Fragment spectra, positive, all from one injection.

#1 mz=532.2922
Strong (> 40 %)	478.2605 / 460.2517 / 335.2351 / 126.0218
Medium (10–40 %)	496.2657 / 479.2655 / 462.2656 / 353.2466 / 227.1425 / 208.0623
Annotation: Likely formula C26H45NO8S ([M+H]+, ion C26H46NO8S+). tR 129 s.
Annotated peaks: 479.2655 = C23H43O8S+ (loss of C3H3N); 478.2605 = C26H40NO5S+ (loss of 3 H2O); 460.2517 = C26H38NO4S+ (loss of H8O4); 353.2466 = C24H33O2+ (loss of C2H13NO6S); 335.2351 = C24H31O+ (loss of C2H15NO7S); 227.1425 = C16H19O+; 208.0623 = C7H14NO4S+; 126.0218 = C2H8NO3S+
Structure candidates for C26H45NO8S [M+H]+, most likely first: CC(CCC(=O)NCCS(=O)(=O)O)C1CCC2C3C(O)CC4C(O)C(O)CCC4(C)C3CC(O)C12C: 0.05; CC(CCC(=O)NCCS(=O)(=O)O)C1CCC2C3C(O)C(O)C4CC(O)CCC4(C)C3CC(O)C12C (in silico): 0.04; CC(CCC(=O)NCCS(=O)(=O)O)C1CCC2(O)C3C(O)CC4CC(O)CC(O)C4(C)C3CCC12C: 0.04; something else: 0.87

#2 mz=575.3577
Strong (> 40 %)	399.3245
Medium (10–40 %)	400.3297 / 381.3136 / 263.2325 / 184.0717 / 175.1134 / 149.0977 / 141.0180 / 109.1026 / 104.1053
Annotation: Ion formula C33H51O8+; adduct and structure open. tR 213 s.
Annotated peaks: 399.3245 = C27H43O2+ (loss of C6H8O6); 381.3136 = C27H41O+ (loss of C6H10O7); 184.0717 = C9H12O4+•; 141.0180 = C6H5O4+

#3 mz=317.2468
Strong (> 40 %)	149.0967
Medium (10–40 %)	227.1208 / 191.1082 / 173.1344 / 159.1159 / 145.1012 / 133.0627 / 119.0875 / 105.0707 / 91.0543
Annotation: Ion formula C21H33O2+; adduct and structure open. tR 141 s.
Annotated peaks: 159.1159 = C12H15+ (loss of C9H18O2); 149.0967 = C10H13O+ (loss of C11H20O); 145.1012 = C11H13+ (loss of C10H20O2); 105.0707 = C8H9+; 91.0543 = C7H7+
Structure candidates for C21H32O2 [M+H]+, most likely first: 5beta-pregnan-3,20-dione, CC(=O)C1CCC2C3CCC4CC(=O)CCC4(C)C3CCC12C: 0.11; CC12CCC(=O)CC1CCC1C2CCC2(C)C1CCC21CCO1: 0.04; something else: 0.85

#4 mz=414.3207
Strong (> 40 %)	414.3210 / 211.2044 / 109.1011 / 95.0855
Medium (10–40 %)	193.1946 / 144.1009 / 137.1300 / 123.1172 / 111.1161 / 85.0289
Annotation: Ion formula C23H44NO5+; adduct and structure open. tR 202 s.
Annotated peaks: 414.3210 = C23H44NO5+ precursor; 211.2044 = C14H27O+; 193.1946 = C14H25+; 144.1009 = C7H14NO2+; 123.1172 = C9H15+; 111.1161 = C8H15+; 109.1011 = C8H13+; 95.0855 = C7H11+; 85.0289 = C4H5O2+

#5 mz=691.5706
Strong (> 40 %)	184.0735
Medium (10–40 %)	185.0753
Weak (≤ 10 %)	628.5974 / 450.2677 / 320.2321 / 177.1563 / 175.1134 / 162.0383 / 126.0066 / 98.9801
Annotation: [M+H]+ of SM 33:0;O2, C38H79N2O6P (rule-based lipid annotation). tR 387 s.
Annotated peaks: 320.2321 = C16H35NO3P+; 184.0735 = C5H15NO4P+

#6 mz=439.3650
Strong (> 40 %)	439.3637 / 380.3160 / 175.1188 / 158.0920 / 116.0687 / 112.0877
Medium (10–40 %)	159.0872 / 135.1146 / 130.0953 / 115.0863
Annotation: Likely formula C24H46N4O3 ([M+H]+, ion C24H47N4O3+). Class: Carboxylic acids and derivatives. tR 234 s.
Annotated peaks: 439.3637 = C24H47N4O3+ precursor; 380.3160 = C23H42NO3+ (loss of CH5N3); 175.1188 = C6H15N4O2+; 159.0872 = C5H11N4O2+; 158.0920 = C6H12N3O2+; 115.0863 = C5H11N2O+; 112.0877 = C5H10N3+

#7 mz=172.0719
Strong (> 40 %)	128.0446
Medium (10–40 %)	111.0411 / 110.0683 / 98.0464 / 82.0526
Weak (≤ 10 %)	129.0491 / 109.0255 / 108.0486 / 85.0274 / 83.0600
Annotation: C6H9N3O3, seen as [M+H]+; assigned to Metronidazole, Cc1ncc([N+](=O)[O-])n1CCO. tR 49 s.
Annotated peaks: 128.0446 = C4H6N3O2+ (loss of C2H4O); 85.0274 = C4H5O2+ (loss of C2H5N3O); 83.0600 = C4H7N2+ (loss of C2H3NO3)
Structure candidates for C6H9N3O3 [M+H]+, most likely first: Metronidazole, Cc1ncc([N+](=O)[O-])n1CCO: 0.91; something else: 0.09

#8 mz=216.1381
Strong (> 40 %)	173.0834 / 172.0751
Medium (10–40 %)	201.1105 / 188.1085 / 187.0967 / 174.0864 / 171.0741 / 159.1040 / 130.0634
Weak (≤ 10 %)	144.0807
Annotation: Likely formula C14H17NO ([M+H]+, ion C14H18NO+). Class: Quinolines and derivatives. tR 142 s.
Annotated peaks: 173.0834 = C11H11NO+•; 172.0751 = C11H10NO+ (loss of C3H8); 159.1040 = C11H13N+•; 144.0807 = C10H10N+ (loss of C4H8O)
Structure candidates for C14H17NO [M+H]+, most likely first: 2-butyl-3-methyl-1H-quinolin-4-one, CCCCc1[nH]c2ccccc2c(=O)c1C: 0.39; something else: 0.61

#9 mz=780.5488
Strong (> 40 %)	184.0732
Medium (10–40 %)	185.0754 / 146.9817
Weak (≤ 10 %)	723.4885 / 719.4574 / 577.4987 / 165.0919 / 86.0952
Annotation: Likely formula C44H78NO8P ([M+H]+, ion C44H79NO8P+). Class: Glycerophospholipids. tR 472 s.
Annotated peaks: 184.0732 = C5H15NO4P+; 165.0919 = C10H13O2+; 86.0952 = C5H12N+

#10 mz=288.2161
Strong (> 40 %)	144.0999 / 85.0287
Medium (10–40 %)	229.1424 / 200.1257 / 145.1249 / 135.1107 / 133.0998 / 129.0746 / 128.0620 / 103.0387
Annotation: Ion formula C15H30NO4+; adduct and structure open. tR 138 s.
Annotated peaks: 229.1424 = C12H21O4+ (loss of C3H9N); 133.0998 = C10H13+ (loss of C5H17NO4); 128.0620 = C10H8+•; 103.0387 = C4H7O3+ (loss of C11H23NO); 85.0287 = C4H5O2+

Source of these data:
Organism: Mus musculus
MS platform: impact
Genotype: ApoE knockout
Material: feces
Study: ApoE-Knockout Mice Hypoxia Antibiotics
MassIVE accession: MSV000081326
